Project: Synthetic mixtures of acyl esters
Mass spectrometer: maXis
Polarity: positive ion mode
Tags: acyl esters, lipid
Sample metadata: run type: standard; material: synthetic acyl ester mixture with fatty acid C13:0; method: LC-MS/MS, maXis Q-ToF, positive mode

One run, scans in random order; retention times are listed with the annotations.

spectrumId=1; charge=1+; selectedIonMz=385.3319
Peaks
145.1009 0.192 (C11H13+)
147.1158 0.124 (C11H15+)
157.1020 0.084 (C12H13+)
159.1177 0.185 (C12H15+)
171.1375 1.000 (C10H19O2+)
172.1409 0.128
183.1165 0.085
185.1346 0.095
197.1890 0.125 (C13H25O+)
199.1496 0.186
201.1645 0.078 (C15H21+)
209.1316 0.180
211.1514 0.083
213.1626 0.187
215.2019 0.173
227.1436 0.215
227.1805 0.114
239.1787 0.124
254.2038 0.104
319.2426 0.095
369.2809 0.477
370.2786 0.090
Annotation: Level 2: C23H44O4 | [M+H]+ | CCCCCCCCCCCCC(=O)OC(CCCCCCC)CC(=O)O Branching and double-bond position are not determined by this spectrum. RT = 6.28 min

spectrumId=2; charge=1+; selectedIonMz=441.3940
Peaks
149.1320 0.761 (C11H17+)
150.1336 0.117
153.1272 1.000 (C10H17O+)
154.1297 0.074
157.1203 0.090
163.1452 0.068
167.1438 0.814 (C11H19O+)
168.1482 0.101
171.1369 0.525 (C10H19O2+)
179.0976 0.072
181.0844 0.190
185.1545 0.433
193.0848 0.086
195.1020 0.074
209.0816 0.071
211.0956 0.087
227.1973 0.081
237.1139 0.094
237.1553 0.067
279.1205 0.068
311.1458 0.089
439.2348 0.076
Annotation: C27H52O4, [M+H]+, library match (level 2). SMILES CCCCCCCCCCCCC(=O)OC(CCCCCCCCCCC)CC(=O)O Chain, branch and double-bond positions are not determined. RT = 7.24 min

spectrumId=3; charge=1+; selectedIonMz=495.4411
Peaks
147.1168 0.534 (C11H15+)
149.1324 0.410 (C11H17+)
151.1116 0.271 (C10H15O+)
161.1319 0.517 (C12H17+)
163.1482 0.350 (C12H19+)
165.1269 0.269 (C11H17O+)
165.1635 0.117 (C12H21+)
167.1419 0.128
175.1480 0.352 (C13H19+)
179.1429 0.242 (C12H19O+)
179.1799 0.118 (C13H23+)
181.1585 0.117 (C12H21O+)
189.1639 0.251 (C14H21+)
193.1582 0.234 (C13H21O+)
207.1751 0.124 (C14H23O+)
221.2262 0.148 (C16H29+)
245.2263 1.000 (C18H29+)
246.2288 0.219
263.2366 0.806 (C18H31O+)
264.2400 0.145
282.2786 0.220
300.2910 0.209
Annotation: The ion is C31H59O4+. Class: Fatty Acyls. RT = 7.01 min

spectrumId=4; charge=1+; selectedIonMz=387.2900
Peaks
145.1011 0.324 (C11H13+)
147.1171 0.160 (C11H15+)
157.1016 0.138 (C12H13+)
159.1169 0.391 (C12H15+)
161.1329 0.094 (C12H17+)
171.1165 0.115 (C13H15+)
183.1178 0.094
185.1324 0.292 (C14H17+)
199.1488 0.314 (C15H19+)
209.1331 0.200 (C16H17+)
211.1479 0.119 (C16H19+)
213.1635 0.372 (C16H21+)
227.1429 0.290 (C16H19O+)
227.1803 0.186 (C17H23+)
239.1802 0.160 (C18H23+)
254.2025 0.212 (C19H26+•)
255.1733 0.097 (C18H23O+)
259.1705 0.121
319.2433 0.119
337.2537 0.111
369.2784 1.000 (C25H37O2+ loss of H2O)
370.2839 0.228
Annotation: The ion is C25H39O3+. Class: Steroids and steroid derivatives. RT = 6.23 min

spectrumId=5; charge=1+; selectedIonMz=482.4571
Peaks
268.2638 0.832 (C17H34NO+)
269.2670 0.165
286.2743 1.000 (C17H36NO2+)
287.2777 0.222
482.4587 0.060 (C30H60NO3+ precursor)
Annotation: Ion C30H60NO3+, likely [M+H]+ of C30H59NO3; structure open. RT = 7.19 min

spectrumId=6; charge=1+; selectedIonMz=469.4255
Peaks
149.1316 0.395 (C11H17+)
150.1373 0.051
153.1276 0.260 (C10H17O+)
157.1217 0.050 (C9H17O2+)
163.1477 0.279 (C12H19+)
167.1426 0.205 (C11H19O+)
177.1627 0.082 (C13H21+)
179.1791 0.125 (C13H23+)
181.1592 0.154 (C12H21O+)
185.1537 0.059 (C11H21O2+)
195.1748 0.046 (C13H23O+)
197.1899 1.000 (C13H25O+)
198.1935 0.149
215.2002 0.524 (C13H27O2+)
216.2042 0.109
219.2106 0.653 (C16H27+)
220.2144 0.112
233.2115 0.118 (C13H29O3+)
237.2213 0.587 (C16H29O+)
238.2261 0.084
254.2473 0.365
255.2350 0.112
Annotation: C29H56O4, seen as [M+H]+. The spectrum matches 3-hydroxy palmitic acid-C13:0, CCCCCCCCCCCCCC(CC(=O)O)OC(=O)CCCCCCCCCCCC (MSI level 2). The spectrum does not place double bonds or branches. RT = 6.90 min

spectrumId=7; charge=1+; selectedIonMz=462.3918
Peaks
147.1152 0.008
149.1326 0.014 (C11H17+)
158.0594 0.013
161.1340 0.026
163.1475 0.009 (C12H19+)
175.1487 0.018 (C13H19+)
177.1643 0.010 (C13H21+)
189.1670 0.008
193.0818 0.008
225.0396 0.010
240.2325 0.033 (C15H30NO+)
245.2264 0.029 (C18H29+)
248.1979 0.098 (C14H27NNaO+)
249.2029 0.018
254.2466 0.008
263.2375 0.020 (C18H31O+)
266.2097 0.012 (C14H29NNaO2+)
268.2633 0.029 (C17H34NO+)
271.2731 0.017
299.0616 0.010
460.3763 0.054
462.3929 1.000 (C27H53NNaO3+ precursor)
Annotation: Ion C27H53NNaO3+, likely [M+Na]+ of C27H53NO3; structure open. Class: Fatty Acyls. This ion alone may not settle the call. RT = 6.10 min

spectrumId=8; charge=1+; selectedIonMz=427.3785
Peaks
149.1330 0.078 (C11H17+)
153.1273 0.199 (C10H17O+)
177.1642 1.000 (C13H21+)
178.1683 0.216
195.1743 0.560 (C13H23O+)
196.1760 0.055
197.1896 0.158 (C13H25O+)
213.1851 0.165 (C13H25O2+)
215.2009 0.344 (C13H27O2+)
216.2021 0.050
233.2120 0.084 (C13H29O3+)
Annotation: Neutral formula C26H50O4 ([M+H]+); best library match 3-hydroxy tridecanoic acid-C13:0, SMILES C(CCCCC)CCCCC(CC(=O)O)OC(=O)CCCCCCCCCCCC. Branching and double-bond position are not determined by this spectrum. RT = 6.53 min

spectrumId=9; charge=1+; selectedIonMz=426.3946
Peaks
177.1639 0.285 (C13H21+)
195.1744 0.284 (C13H23O+)
212.2008 1.000 (C13H26NO+)
213.2039 0.141
230.2112 0.102 (C13H28NO2+)
Annotation: Ion C26H52NO3+, likely [M+H]+ of C26H51NO3; structure open. Class: Fatty Acyls. RT = 6.22 min.
Structure candidates for C26H51NO3 [M+H]+, most likely first: 0.12 CCCCCCCCCCCCC(=O)OC(CCCCCCCCCC)CC(N)=O (in silico) | 0.88 something else

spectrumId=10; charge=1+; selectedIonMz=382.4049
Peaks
270.2795 0.041 (C17H36NO+)
271.2832 0.006
326.3416 0.159 (C21H44NO+ loss of C4H8)
327.3443 0.046
328.3487 0.008
382.4053 1.000 (C25H52NO+ precursor)
Annotation: Ion C25H52NO+, likely [M+H]+ of C25H51NO; structure open. RT = 7.07 min

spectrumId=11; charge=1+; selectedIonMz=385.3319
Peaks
153.1270 1.000 (C10H17O+)
154.1308 0.138
171.1372 0.217 (C10H19O2+)
197.1932 0.049
215.2004 0.274 (C13H27O2+)
216.2038 0.079
233.2104 0.068 (C13H29O3+)
Annotation: 2-hydroxy myristic acid-C9:0, CCCCCCCCCCCC(CC(=O)O)OC(=O)CCCCCCCC or a close isomer (C23H44O4, [M+H]+). Class: Fatty Acyls. RT = 5.71 min.
Structure candidates for C23H44O4 [M+H]+, most likely first: 0.30 3-tridecanoyloxydecanoic acid, CCCCCCCCCCCCC(=O)OC(CCCCCCC)CC(=O)O | 0.09 2-hydroxy myristic acid-C9:0, CCCCCCCCCCCC(CC(=O)O)OC(=O)CCCCCCCC | 0.61 something else

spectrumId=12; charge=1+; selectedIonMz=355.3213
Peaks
147.1167 1.000 (C11H15+)
148.1208 0.113
149.1326 0.424 (C11H17+)
151.1119 0.395 (C10H15O+)
151.1470 0.144
161.1324 0.751 (C12H17+)
162.1358 0.136
163.1482 0.411 (C12H19+)
165.1275 0.223 (C11H17O+)
165.1628 0.144 (C12H21+)
175.1479 0.491 (C13H19+)
179.1425 0.174 (C12H19O+)
179.1797 0.135 (C13H23+)
181.1599 0.133
189.1646 0.254 (C14H21+)
193.1581 0.127 (C13H21O+)
203.1797 0.117
219.2104 0.188
245.2262 0.936
246.2300 0.190
263.2374 0.511
264.2402 0.126
Annotation: Ion C22H43O3+, likely [M+H]+ of C22H42O3; structure open. Class: Fatty Acyls. RT = 5.03 min

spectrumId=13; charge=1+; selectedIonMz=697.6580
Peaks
219.2102 0.045 (C16H27+)
237.2215 0.082 (C16H29O+)
269.2493 0.135
321.3189 0.048
337.2528 0.043
338.3419 0.280 (C22H44NO+)
339.3452 0.087
355.2663 0.053
360.3243 1.000 (C22H43NNaO+)
361.3294 0.294
364.3563 0.072 (C24H46NO+)
397.3129 0.048
695.5245 0.042
Annotation: The ion is C44H86N2NaO2+. This ion alone may not settle the call. RT = 5.81 min

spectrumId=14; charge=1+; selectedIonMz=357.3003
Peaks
145.1001 0.327 (C11H13+)
147.1167 0.336 (C11H15+)
149.1338 0.139
157.0971 0.178
159.1177 0.315 (C12H15+)
161.1300 0.231
167.1056 0.109 (C10H15O2+)
183.1150 0.125
185.1329 0.165 (C14H17+)
195.1367 0.143
197.1893 0.418 (C13H25O+)
199.1464 0.180
211.1474 0.120
213.1645 0.215
214.1701 0.112
215.2001 0.899 (C13H27O2+)
233.2131 0.180
239.1807 0.219
245.1520 0.110
354.4090 0.269
355.2640 1.000
355.4164 0.394
Annotation: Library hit: CCCCCCCCCCCCC(=O)OC(CCCCC)CC(=O)O; C21H40O4; [M+H]+. Branching and double-bond position are not determined by this spectrum. RT = 5.17 min

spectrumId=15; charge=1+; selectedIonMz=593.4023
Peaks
251.1252 0.076 (C12H20NaO4+)
265.1413 0.393 (C13H22NaO4+)
266.1442 0.060
351.2509 0.120 (C19H36NaO4+)
352.2560 0.022
379.2097 0.312 (C19H32NaO6+)
380.2128 0.063
465.3188 0.212 (C25H46NaO6+)
466.3224 0.057
593.4025 1.000 (C32H58NaO8+ precursor)
Annotation: Ion C32H58NaO8+, likely [M+Na]+ of C32H58O8; structure open. RT = 6.47 min

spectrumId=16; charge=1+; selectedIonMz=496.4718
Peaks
282.2796 1.000 (C18H36NO+)
283.2834 0.211
300.2903 0.167 (C18H38NO2+)
Annotation: Ion C31H62NO3+, likely [M+H]+ of C31H61NO3; structure open. Class: Fatty Acyls. RT = 7.11 min

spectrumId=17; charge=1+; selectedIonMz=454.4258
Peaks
149.1319 0.394 (C11H17+)
150.1353 0.056
153.1273 0.292 (C10H17O+)
156.1376 0.063 (C9H18NO+)
157.1229 0.083 (C9H17O2+)
163.1485 0.155 (C12H19+)
167.1430 0.166 (C11H19O+)
179.1797 0.086 (C13H23+)
181.1592 0.086 (C12H21O+)
197.1898 0.564 (C13H25O+)
198.1900 0.089
205.1949 0.971 (C15H25+)
206.1987 0.225
212.2011 0.087 (C13H26NO+)
214.2169 0.111 (C13H28NO+)
215.2007 0.177 (C13H27O2+)
223.2058 1.000 (C15H27O+)
224.2099 0.182
240.2321 0.980 (C15H30NO+)
241.2191 0.296
258.2429 0.648 (C15H32NO2+)
259.2467 0.127
Annotation: Ion C28H56NO3+, likely [M+H]+ of C28H55NO3; structure open. RT = 6.41 min

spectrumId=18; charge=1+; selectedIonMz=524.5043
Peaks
310.3110 0.798 (C20H40NO+)
311.3145 0.197
328.3214 1.000 (C20H42NO2+)
329.3247 0.237
522.6003 0.056
524.5048 0.048 (C33H66NO3+ precursor)
Annotation: The ion is C33H66NO3+. RT = 7.34 min

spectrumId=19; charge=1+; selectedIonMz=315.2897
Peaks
149.1319 0.863 (C11H17+)
150.1361 0.162
151.1472 0.087 (C11H19+)
153.1263 0.228 (C10H17O+)
154.1305 0.086
155.1406 0.047
163.1480 0.631 (C12H19+)
164.1540 0.097
165.1638 0.064 (C12H21+)
167.1445 0.162
177.1635 0.391
178.1688 0.045
181.1592 0.178
191.1795 0.273
195.1756 0.065
205.1968 0.165
209.1915 0.080
247.2409 1.000 (C18H31+ loss of CH8O3)
248.2475 0.237
265.2519 0.327 (C18H33O+ loss of CH6O2)
266.2588 0.086
Annotation: Ion C19H39O3+, likely [M+H]+ of C19H38O3; structure open. Class: Fatty Acyls. RT = 4.40 min

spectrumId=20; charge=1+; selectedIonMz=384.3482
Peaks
153.1276 0.600 (C10H17O+)
154.1305 0.076
170.1540 1.000 (C10H20NO+)
171.1567 0.125
188.1637 0.158 (C10H22NO2+)
197.1885 0.049
Annotation: The ion is C23H46NO3+. Class: Fatty Acyls. RT = 5.26 min

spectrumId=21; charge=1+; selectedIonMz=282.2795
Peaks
149.1331 0.093 (C11H17+)
158.1540 0.063 (C9H20NO+)
163.1490 0.048
214.2170 1.000 (C13H28NO+ loss of C5H8)
215.2211 0.101
240.2681 0.077 (C16H34N+ loss of C2H2O)
247.2430 0.053
282.2799 0.094 (C18H36NO+ precursor)
Annotation: Ion C18H36NO+, likely [M+H]+ of C18H35NO; structure open. RT = 4.34 min

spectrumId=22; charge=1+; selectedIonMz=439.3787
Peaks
147.1168 0.314 (C11H15+)
149.1323 0.795 (C11H17+)
150.1351 0.124
151.1477 0.071 (C11H19+)
153.1262 0.084
161.1304 0.101
163.1478 1.000 (C12H19+)
164.1507 0.125
165.1273 0.071 (C11H17O+)
167.1425 0.229 (C11H19O+)
181.1587 0.349 (C12H21O+)
205.1962 0.341
219.2106 0.087 (C16H27+)
223.2065 0.269
237.2221 0.096 (C16H29O+)
240.2326 0.138
367.3381 0.156
385.3499 0.176
386.3506 0.115
403.3566 0.453 (C27H47O2+ loss of 2 H2O)
404.3601 0.170
421.3687 0.075
Annotation: Ion C27H51O4+, likely [M+H]+ of C27H50O4; structure open. Class: Fatty Acyls. RT = 6.00 min.
Structure candidates for C27H50O4 [M+H]+, most likely first: 0.18 C=CCCCCCCCCCC(=O)OCCCCCCCCCCCCCCC(=O)O | 0.04 3-undec-10-enoyloxyhexadecanoic acid, C=CCCCCCCCCC(=O)OC(CCCCCCCCCCCCC)CC(=O)O | 0.03 C=CCCCCCCCCCC(=O)OC(CCCCCCCCCCCC)CC(=O)O (in silico) | 0.75 something else

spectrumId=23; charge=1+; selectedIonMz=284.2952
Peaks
158.1535 0.028 (C9H20NO+)
214.2168 0.545 (C13H28NO+ loss of C5H10)
215.2202 0.075
284.2953 1.000 (C18H38NO+ precursor)
Annotation: Ion C18H38NO+, likely [M+H]+ of C18H37NO; structure open. Class: Fatty Acyls. RT = 4.44 min.
Structure candidates for C18H37NO [M+H]+, most likely first: 0.14 amylamine-C13:0, CCCCCCCCCCCCC(=O)NCCCCC | 0.10 CCCCCCCCCCCCC(=O)NCC(C)CC (in silico) | 0.76 something else

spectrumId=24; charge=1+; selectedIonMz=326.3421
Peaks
196.2062 0.015 (C13H26N+)
214.2169 0.126 (C13H28NO+)
215.2195 0.023
270.2793 0.310 (C17H36NO+ loss of C4H8)
271.2830 0.050
284.2951 0.042 (C18H38NO+ loss of C3H6)
324.3255 0.107
326.3420 1.000 (C21H44NO+ precursor)
Annotation: Ion C21H44NO+, likely [M+H]+ of C21H43NO; structure open. Class: Fatty Acyls. RT = 5.83 min
